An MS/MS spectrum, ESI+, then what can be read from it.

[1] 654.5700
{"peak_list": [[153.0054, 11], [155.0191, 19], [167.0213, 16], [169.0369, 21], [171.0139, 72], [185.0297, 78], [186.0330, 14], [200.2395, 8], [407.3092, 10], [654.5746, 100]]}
No annotation. Retention time: 6.8 min.

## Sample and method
Organism listed for the study: Homo sapiens
Acquired on: Q Exactive
Study design: Soil collected beneath the left hip of two human corpses in a forensic decomposition study was sampled at multiple time points after placement. The design follows soil metabolite changes over days of decomposition, including before and after rupture.
Preparation in this study: Soil swab extracts analysed by LC-MS/MS on a Q Exactive; injection blanks and an extraction blank included.
Treatment: corpse decomposition
Time: 10 days since placement
Health: post rupture
Setting: pine forest
Material: soil beneath corpse left hip
Data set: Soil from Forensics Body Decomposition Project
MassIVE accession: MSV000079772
